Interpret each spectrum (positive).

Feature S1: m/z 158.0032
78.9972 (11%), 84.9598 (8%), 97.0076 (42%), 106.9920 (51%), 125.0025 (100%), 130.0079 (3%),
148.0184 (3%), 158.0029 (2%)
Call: Unknown. It comes off at 45 s.

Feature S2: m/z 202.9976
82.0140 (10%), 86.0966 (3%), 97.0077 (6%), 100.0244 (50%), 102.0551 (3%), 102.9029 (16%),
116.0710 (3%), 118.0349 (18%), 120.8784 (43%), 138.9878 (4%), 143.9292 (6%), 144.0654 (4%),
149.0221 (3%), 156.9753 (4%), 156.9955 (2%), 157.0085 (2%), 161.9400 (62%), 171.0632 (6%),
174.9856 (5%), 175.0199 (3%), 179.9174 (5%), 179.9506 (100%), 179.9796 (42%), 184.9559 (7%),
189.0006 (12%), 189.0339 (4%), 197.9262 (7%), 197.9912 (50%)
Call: No confident match or formula. It comes off at 45 s.

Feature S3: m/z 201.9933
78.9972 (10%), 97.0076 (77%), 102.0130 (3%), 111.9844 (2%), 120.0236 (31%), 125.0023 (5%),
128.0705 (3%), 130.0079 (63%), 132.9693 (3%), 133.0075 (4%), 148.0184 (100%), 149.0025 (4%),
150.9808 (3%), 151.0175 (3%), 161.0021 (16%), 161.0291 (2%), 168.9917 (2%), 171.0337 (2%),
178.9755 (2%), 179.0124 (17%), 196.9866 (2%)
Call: Unassigned. It comes off at 46 s.

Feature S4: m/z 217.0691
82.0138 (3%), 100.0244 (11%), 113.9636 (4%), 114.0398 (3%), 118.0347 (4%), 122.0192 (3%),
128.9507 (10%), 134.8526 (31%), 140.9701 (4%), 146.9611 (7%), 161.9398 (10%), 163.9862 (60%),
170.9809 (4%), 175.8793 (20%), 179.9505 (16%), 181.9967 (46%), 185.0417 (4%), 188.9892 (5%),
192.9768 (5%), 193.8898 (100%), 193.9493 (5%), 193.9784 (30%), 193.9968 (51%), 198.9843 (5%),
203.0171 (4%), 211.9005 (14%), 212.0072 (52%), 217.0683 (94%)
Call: No confident match or formula. It comes off at 47 s.

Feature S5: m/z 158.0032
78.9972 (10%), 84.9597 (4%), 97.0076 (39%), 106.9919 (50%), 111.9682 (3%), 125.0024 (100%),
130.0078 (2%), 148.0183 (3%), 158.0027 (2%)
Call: No confident match or formula. It comes off at 50 s.

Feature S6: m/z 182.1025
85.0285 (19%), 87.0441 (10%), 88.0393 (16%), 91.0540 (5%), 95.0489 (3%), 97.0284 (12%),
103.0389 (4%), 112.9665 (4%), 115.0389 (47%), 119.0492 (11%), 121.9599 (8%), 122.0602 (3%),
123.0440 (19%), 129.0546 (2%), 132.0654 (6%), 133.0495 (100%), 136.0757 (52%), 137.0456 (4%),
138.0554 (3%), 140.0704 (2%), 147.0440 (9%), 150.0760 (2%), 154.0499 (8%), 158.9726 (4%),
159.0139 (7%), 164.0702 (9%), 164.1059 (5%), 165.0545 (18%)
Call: Likely formula C6H12O5 ([M+NH4]+, ion C6H16NO5+). It comes off at 53 s.
Peak assignments: 85.0285 C4H5O2+; 87.0441 C4H7O2+; 97.0284 C5H5O2+; 115.0389 C5H7O3+; 133.0495 C5H9O4+

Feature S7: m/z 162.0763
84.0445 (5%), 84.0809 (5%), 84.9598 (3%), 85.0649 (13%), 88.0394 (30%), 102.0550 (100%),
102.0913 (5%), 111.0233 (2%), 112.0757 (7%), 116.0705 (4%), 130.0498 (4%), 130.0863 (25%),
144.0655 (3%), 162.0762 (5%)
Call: Likely formula C6H11NO4 ([M+H]+, ion C6H12NO4+). It comes off at 54 s.
Peak assignments: 84.0445 C4H6NO+; 84.0809 C5H10N+; 85.0649 C5H9O+; 88.0394 C3H6NO2+; 102.0550 C4H8NO2+; 162.0762 C6H12NO4+ (precursor)

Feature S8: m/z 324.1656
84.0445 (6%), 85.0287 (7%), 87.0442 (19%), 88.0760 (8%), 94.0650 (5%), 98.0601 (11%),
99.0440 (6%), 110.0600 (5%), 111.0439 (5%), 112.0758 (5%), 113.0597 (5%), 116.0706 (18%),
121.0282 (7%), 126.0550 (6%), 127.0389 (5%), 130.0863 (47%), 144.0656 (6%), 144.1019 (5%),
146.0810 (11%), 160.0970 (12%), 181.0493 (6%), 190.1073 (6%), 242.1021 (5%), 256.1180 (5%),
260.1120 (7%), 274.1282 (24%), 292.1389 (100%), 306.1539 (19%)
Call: Ion formula C13H26NO8+; adduct and structure open. Class: Organooxygen compounds. It comes off at 55 s.
Peak assignments: 84.0445 C4H6NO+; 85.0287 C4H5O2+; 87.0442 C4H7O2+; 88.0760 C4H10NO+; 94.0650 C6H8N+; 98.0601 C5H8NO+; 99.0440 C5H7O2+; 110.0600 C6H8NO+; 111.0439 C6H7O2+; 112.0758 C6H10NO+; 113.0597 C6H9O2+; 116.0706 C5H10NO2+; 121.0282 C7H5O2+; 126.0550 C6H8NO2+; 127.0389 C6H7O3+; 130.0863 C6H12NO2+; 144.0656 C6H10NO3+; 144.1019 C7H14NO2+; 146.0810 C6H12NO3+; 160.0970 C7H14NO3+; 190.1073 C8H16NO4+; 242.1021 C11H16NO5+; 256.1180 C12H18NO5+; 260.1120 C11H18NO6+; 274.1282 C12H20NO6+; 292.1389 C12H22NO7+; 306.1539 C13H24NO7+

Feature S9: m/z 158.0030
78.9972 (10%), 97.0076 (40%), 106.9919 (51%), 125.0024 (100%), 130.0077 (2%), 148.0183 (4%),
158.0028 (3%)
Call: No confident match or formula. It comes off at 56 s.

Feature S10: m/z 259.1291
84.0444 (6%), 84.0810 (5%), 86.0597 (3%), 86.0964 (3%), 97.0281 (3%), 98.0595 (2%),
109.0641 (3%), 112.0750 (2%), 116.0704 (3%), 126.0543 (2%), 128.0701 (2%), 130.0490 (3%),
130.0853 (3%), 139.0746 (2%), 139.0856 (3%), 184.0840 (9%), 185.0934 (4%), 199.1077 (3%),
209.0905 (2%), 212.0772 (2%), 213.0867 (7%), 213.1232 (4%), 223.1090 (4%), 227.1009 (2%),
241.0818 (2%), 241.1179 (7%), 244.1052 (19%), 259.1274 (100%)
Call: Likely formula C11H18N2O5 ([M+H]+, ion C11H19N2O5+). It comes off at 57 s.
Peak assignments: 84.0444 C4H6NO+; 84.0810 C5H10N+; 86.0597 C4H8NO+; 86.0964 C5H12N+; 97.0281 C5H5O2+; 98.0595 C5H8NO+; 109.0641 C7H9O+; 112.0750 C6H10NO+; 116.0704 C5H10NO2+; 126.0543 C6H8NO2+; 128.0701 C6H10NO2+; 130.0490 C5H8NO3+; 130.0853 C6H12NO2+; 139.0746 C8H11O2+; 139.0856 C7H11N2O+; 184.0840 C8H12N2O3+•; 199.1077 C9H15N2O3+; 213.0867 C9H13N2O4+; 213.1232 C10H17N2O3+; 241.1179 C11H17N2O4+; 244.1052 C10H16N2O5+•; 259.1274 C11H19N2O5+ (precursor)

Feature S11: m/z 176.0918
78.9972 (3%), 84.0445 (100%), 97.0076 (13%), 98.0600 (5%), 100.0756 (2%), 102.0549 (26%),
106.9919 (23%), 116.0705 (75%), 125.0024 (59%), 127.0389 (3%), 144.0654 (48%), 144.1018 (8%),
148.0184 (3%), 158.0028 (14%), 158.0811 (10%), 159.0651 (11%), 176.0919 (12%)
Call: Likely formula C7H13NO4 ([M+H]+, ion C7H14NO4+). Class: Carboxylic acids and derivatives. It comes off at 58 s.
Peak assignments: 84.0445 C4H6NO+; 98.0600 C5H8NO+; 102.0549 C4H8NO2+; 116.0705 C5H10NO2+; 144.0654 C6H10NO3+; 158.0811 C7H12NO3+; 159.0651 C7H11O4+; 176.0919 C7H14NO4+ (precursor)
Candidates for C7H13NO4 [M+H]+, with the chance of each: dimethyl 2-aminopentanedioate, COC(=O)CCC(N)C(=O)OC 43%; Poly(gamma-ethyl L-glutamate), CCOC(=O)CCC(N)C(=O)O 4%; something else 53%

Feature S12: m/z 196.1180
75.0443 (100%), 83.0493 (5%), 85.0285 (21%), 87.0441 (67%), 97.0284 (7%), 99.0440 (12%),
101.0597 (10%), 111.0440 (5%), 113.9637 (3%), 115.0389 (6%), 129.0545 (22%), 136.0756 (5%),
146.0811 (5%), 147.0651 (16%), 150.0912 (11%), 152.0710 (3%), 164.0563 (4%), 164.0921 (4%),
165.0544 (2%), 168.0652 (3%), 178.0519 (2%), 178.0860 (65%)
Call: Likely formula C7H14O5 ([M+NH4]+, ion C7H18NO5+). Class: Organooxygen compounds. It comes off at 58 s.
Peak assignments: 75.0443 C3H7O2+; 83.0493 C5H7O+; 85.0285 C4H5O2+; 87.0441 C4H7O2+; 97.0284 C5H5O2+; 99.0440 C5H7O2+; 101.0597 C5H9O2+; 111.0440 C6H7O2+; 115.0389 C5H7O3+; 129.0545 C6H9O3+; 147.0651 C6H11O4+
Candidates for C7H14O5 [M+NH4]+, with the chance of each: 2-(dimethoxymethyl)oxolane-3,4-diol, COC(OC)C1OCC(O)C1O 4%; 5-(hydroxymethyl)-2,4-dimethoxyoxolan-3-ol, COC1OC(CO)C(OC)C1O 3%; 2-(hydroxymethyl)-4,5-dimethoxyoxolan-3-ol, COC1OC(CO)C(O)C1OC 3%; something else 90%

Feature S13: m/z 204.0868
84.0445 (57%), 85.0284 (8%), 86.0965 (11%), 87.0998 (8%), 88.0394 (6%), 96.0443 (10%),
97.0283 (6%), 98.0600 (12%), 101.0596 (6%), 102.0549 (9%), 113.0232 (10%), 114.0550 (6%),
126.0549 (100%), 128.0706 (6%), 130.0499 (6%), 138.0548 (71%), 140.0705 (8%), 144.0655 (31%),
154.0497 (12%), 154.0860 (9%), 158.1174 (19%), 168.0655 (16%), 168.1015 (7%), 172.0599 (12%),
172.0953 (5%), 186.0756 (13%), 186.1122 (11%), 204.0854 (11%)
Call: Ion formula C8H14NO5+; adduct and structure open. It comes off at 59 s.
Peak assignments: 84.0445 C4H6NO+; 85.0284 C4H5O2+; 86.0965 C5H12N+; 88.0394 C3H6NO2+; 96.0443 C5H6NO+; 97.0283 C5H5O2+; 98.0600 C5H8NO+; 101.0596 C5H9O2+; 102.0549 C4H8NO2+; 113.0232 C5H5O3+; 114.0550 C5H8NO2+; 126.0549 C6H8NO2+; 128.0706 C6H10NO2+; 130.0499 C5H8NO3+; 138.0548 C7H8NO2+; 140.0705 C7H10NO2+; 144.0655 C6H10NO3+; 154.0497 C7H8NO3+; 168.0655 C8H10NO3+; 172.0599 C7H10NO4+; 186.0756 C8H12NO4+; 204.0854 C8H14NO5+ (precursor)

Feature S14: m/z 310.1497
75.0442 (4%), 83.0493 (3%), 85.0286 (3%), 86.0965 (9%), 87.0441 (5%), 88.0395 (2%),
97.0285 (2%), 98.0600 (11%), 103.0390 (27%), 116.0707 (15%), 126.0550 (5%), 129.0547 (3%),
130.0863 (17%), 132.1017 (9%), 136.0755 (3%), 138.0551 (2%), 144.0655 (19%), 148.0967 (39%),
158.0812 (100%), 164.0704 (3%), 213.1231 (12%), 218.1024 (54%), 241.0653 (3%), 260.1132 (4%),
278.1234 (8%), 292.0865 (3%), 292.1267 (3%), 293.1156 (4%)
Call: Likely formula C12H23NO8 ([M+H]+, ion C12H24NO8+). It comes off at 60 s.
Peak assignments: 75.0442 C3H7O2+; 86.0965 C5H12N+; 87.0441 C4H7O2+; 98.0600 C5H8NO+; 103.0390 C4H7O3+; 116.0707 C5H10NO2+; 126.0550 C6H8NO2+; 130.0863 C6H12NO2+; 132.1017 C6H14NO2+; 144.0655 C6H10NO3+; 148.0967 C6H14NO3+; 158.0812 C7H12NO3+; 218.1024 C9H16NO5+; 278.1234 C11H20NO7+
Candidates for C12H23NO8 [M+H]+, with the chance of each: COC1OC(CC2(CO)NCC(O)C2O)C(O)C(O)C1O 7%; COC1OC(CN2CC(O)C(O)C2CO)C(O)C(O)C1O 5%; something else 88%

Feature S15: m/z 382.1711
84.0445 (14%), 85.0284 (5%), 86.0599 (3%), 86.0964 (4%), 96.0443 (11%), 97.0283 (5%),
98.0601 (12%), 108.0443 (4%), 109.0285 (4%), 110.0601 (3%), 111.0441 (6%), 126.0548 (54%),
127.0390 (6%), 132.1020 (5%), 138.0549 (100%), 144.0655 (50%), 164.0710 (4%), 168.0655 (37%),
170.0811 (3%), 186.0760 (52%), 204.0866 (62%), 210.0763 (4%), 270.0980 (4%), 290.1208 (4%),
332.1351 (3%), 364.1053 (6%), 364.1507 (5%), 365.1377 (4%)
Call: Likely formula C15H27NO10 ([M+H]+, ion C15H28NO10+). Class: Organooxygen compounds. It comes off at 61 s.
Peak assignments: 84.0445 C4H6NO+; 85.0284 C4H5O2+; 96.0443 C5H6NO+; 97.0283 C5H5O2+; 98.0601 C5H8NO+; 109.0285 C6H5O2+; 111.0441 C6H7O2+; 126.0548 C6H8NO2+; 127.0390 C6H7O3+; 132.1020 C6H14NO2+; 138.0549 C7H8NO2+; 144.0655 C6H10NO3+; 168.0655 C8H10NO3+; 186.0760 C8H12NO4+; 204.0866 C8H14NO5+; 210.0763 C10H12NO4+; 270.0980 C12H16NO6+

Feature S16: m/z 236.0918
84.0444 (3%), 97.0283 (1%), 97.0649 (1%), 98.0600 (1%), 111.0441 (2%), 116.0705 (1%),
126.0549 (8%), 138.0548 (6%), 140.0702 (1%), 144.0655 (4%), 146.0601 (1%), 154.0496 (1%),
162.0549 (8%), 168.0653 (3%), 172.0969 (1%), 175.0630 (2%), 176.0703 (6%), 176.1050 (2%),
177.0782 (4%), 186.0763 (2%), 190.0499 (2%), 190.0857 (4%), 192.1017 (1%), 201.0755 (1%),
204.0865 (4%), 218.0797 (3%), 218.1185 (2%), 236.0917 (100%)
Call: Ion formula C12H14NO4+; adduct and structure open. It comes off at 61 s.
Peak assignments: 84.0444 C4H6NO+; 97.0283 C5H5O2+; 97.0649 C6H9O+; 98.0600 C5H8NO+; 111.0441 C6H7O2+; 116.0705 C5H10NO2+; 126.0549 C6H8NO2+; 138.0548 C7H8NO2+; 140.0702 C7H10NO2+; 144.0655 C6H10NO3+; 146.0601 C9H8NO+; 154.0496 C7H8NO3+; 162.0549 C9H8NO2+; 168.0653 C8H10NO3+; 175.0630 C10H9NO2+•; 176.0703 C10H10NO2+; 177.0782 C10H11NO2+•; 186.0763 C8H12NO4+; 190.0499 C10H8NO3+; 190.0857 C11H12NO2+; 192.1017 C11H14NO2+; 236.0917 C12H14NO4+ (precursor)

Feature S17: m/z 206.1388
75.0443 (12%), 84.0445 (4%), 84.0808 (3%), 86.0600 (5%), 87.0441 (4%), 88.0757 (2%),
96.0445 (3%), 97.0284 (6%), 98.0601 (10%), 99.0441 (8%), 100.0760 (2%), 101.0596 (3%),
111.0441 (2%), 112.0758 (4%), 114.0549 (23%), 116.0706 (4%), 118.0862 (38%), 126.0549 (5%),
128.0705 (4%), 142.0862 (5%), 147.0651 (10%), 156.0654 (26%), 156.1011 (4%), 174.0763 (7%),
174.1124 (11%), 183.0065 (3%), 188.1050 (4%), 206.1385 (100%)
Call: Ion formula C9H20NO4+; adduct and structure open. It comes off at 62 s.
Peak assignments: 75.0443 C3H7O2+; 84.0445 C4H6NO+; 84.0808 C5H10N+; 86.0600 C4H8NO+; 87.0441 C4H7O2+; 88.0757 C4H10NO+; 96.0445 C5H6NO+; 97.0284 C5H5O2+; 98.0601 C5H8NO+; 99.0441 C5H7O2+; 100.0760 C5H10NO+; 101.0596 C5H9O2+; 111.0441 C6H7O2+; 112.0758 C6H10NO+; 116.0706 C5H10NO2+; 118.0862 C5H12NO2+; 126.0549 C6H8NO2+; 128.0705 C6H10NO2+; 142.0862 C7H12NO2+; 147.0651 C6H11O4+; 156.1011 C8H14NO2+; 174.1124 C8H16NO3+; 206.1385 C9H20NO4+ (precursor)

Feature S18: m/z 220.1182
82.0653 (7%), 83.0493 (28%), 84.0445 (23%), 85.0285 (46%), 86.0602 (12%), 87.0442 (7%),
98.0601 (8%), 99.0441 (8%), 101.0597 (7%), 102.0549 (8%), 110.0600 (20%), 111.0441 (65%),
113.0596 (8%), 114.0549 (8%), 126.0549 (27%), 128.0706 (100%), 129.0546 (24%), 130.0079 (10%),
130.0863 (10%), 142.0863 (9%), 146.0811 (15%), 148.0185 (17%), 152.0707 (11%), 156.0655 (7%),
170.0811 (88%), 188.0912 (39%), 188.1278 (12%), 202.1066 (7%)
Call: Likely formula C9H17NO5 ([M+H]+, ion C9H18NO5+). Class: Organooxygen compounds. It comes off at 62 s.
Peak assignments: 82.0653 C5H8N+; 83.0493 C5H7O+; 84.0445 C4H6NO+; 85.0285 C4H5O2+; 86.0602 C4H8NO+; 87.0442 C4H7O2+; 98.0601 C5H8NO+; 99.0441 C5H7O2+; 101.0597 C5H9O2+; 102.0549 C4H8NO2+; 110.0600 C6H8NO+; 111.0441 C6H7O2+; 113.0596 C6H9O2+; 114.0549 C5H8NO2+; 126.0549 C6H8NO2+; 128.0706 C6H10NO2+; 129.0546 C6H9O3+; 130.0863 C6H12NO2+; 142.0863 C7H12NO2+; 146.0811 C6H12NO3+; 152.0707 C8H10NO2+; 156.0655 C7H10NO3+; 170.0811 C8H12NO3+; 188.0912 C8H14NO4+; 202.1066 C9H16NO4+

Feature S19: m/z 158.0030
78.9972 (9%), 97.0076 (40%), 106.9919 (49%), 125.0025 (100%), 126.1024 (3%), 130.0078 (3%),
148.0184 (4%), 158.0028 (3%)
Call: No confident match or formula. It comes off at 62 s.

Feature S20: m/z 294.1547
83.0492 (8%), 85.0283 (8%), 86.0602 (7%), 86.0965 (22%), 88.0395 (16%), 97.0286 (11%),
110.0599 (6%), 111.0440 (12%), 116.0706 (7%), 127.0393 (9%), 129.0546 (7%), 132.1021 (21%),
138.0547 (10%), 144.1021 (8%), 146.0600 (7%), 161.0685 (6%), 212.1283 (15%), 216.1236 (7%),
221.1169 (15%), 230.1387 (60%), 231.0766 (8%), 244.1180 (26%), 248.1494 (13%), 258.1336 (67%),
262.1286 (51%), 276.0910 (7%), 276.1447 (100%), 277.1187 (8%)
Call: Likely formula C12H23NO7 ([M+H]+, ion C12H24NO7+). Class: Carboxylic acids and derivatives. It comes off at 62 s.
Peak assignments: 83.0492 C5H7O+; 85.0283 C4H5O2+; 86.0602 C4H8NO+; 86.0965 C5H12N+; 88.0395 C3H6NO2+; 97.0286 C5H5O2+; 110.0599 C6H8NO+; 111.0440 C6H7O2+; 116.0706 C5H10NO2+; 127.0393 C6H7O3+; 129.0546 C6H9O3+; 132.1021 C6H14NO2+; 138.0547 C7H8NO2+; 144.1021 C7H14NO2+; 146.0600 C9H8NO+; 212.1283 C11H18NO3+; 216.1236 C10H18NO4+; 230.1387 C11H20NO4+; 244.1180 C11H18NO5+; 248.1494 C11H22NO5+; 258.1336 C12H20NO5+; 262.1286 C11H20NO6+; 276.1447 C12H22NO6+

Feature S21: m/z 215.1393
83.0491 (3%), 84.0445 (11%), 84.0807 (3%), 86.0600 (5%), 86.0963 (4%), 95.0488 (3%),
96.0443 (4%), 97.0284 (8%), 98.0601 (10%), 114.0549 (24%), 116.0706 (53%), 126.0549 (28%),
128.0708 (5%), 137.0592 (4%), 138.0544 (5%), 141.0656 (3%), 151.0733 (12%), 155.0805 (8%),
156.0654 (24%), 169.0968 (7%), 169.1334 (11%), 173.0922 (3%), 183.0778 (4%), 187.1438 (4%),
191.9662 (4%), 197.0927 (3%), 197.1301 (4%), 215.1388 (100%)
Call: Likely formula C10H18N2O3 ([M+H]+, ion C10H19N2O3+). It comes off at 63 s.
Peak assignments: 83.0491 C5H7O+; 84.0445 C4H6NO+; 84.0807 C5H10N+; 86.0600 C4H8NO+; 86.0963 C5H12N+; 95.0488 C6H7O+; 96.0443 C5H6NO+; 97.0284 C5H5O2+; 98.0601 C5H8NO+; 114.0549 C5H8NO2+; 116.0706 C5H10NO2+; 126.0549 C6H8NO2+; 128.0708 C6H10NO2+; 137.0592 C8H9O2+; 138.0544 C7H8NO2+; 141.0656 C6H9N2O2+; 155.0805 C7H11N2O2+; 156.0654 C7H10NO3+; 169.0968 C8H13N2O2+; 169.1334 C9H17N2O+; 173.0922 C7H13N2O3+; 187.1438 C9H19N2O2+; 215.1388 C10H19N2O3+ (precursor)

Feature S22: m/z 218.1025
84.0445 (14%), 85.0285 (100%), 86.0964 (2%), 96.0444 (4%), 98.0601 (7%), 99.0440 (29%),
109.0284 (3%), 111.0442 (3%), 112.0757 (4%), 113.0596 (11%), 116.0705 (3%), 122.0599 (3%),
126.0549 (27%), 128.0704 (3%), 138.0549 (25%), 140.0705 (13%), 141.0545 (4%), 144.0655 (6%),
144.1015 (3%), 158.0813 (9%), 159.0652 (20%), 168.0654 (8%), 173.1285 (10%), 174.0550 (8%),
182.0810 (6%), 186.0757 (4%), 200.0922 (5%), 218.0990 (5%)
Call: Ion formula C9H16NO5+; adduct and structure open. It comes off at 65 s.
Peak assignments: 84.0445 C4H6NO+; 85.0285 C4H5O2+; 96.0444 C5H6NO+; 98.0601 C5H8NO+; 99.0440 C5H7O2+; 113.0596 C6H9O2+; 126.0549 C6H8NO2+; 138.0549 C7H8NO2+; 140.0705 C7H10NO2+; 141.0545 C7H9O3+; 144.0655 C6H10NO3+; 158.0813 C7H12NO3+; 159.0652 C7H11O4+; 168.0654 C8H10NO3+; 182.0810 C9H12NO3+; 186.0757 C8H12NO4+; 200.0922 C9H14NO4+

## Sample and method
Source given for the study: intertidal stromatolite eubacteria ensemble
Instrument: Q Exactive
Preparation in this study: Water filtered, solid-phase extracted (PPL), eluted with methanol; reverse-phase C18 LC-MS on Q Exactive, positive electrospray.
Sample metadata: setting: marine water; site: S9; method: C18 reverse phase, positive ESI, Q Exactive; material: pool water (dissolved organic matter)
Data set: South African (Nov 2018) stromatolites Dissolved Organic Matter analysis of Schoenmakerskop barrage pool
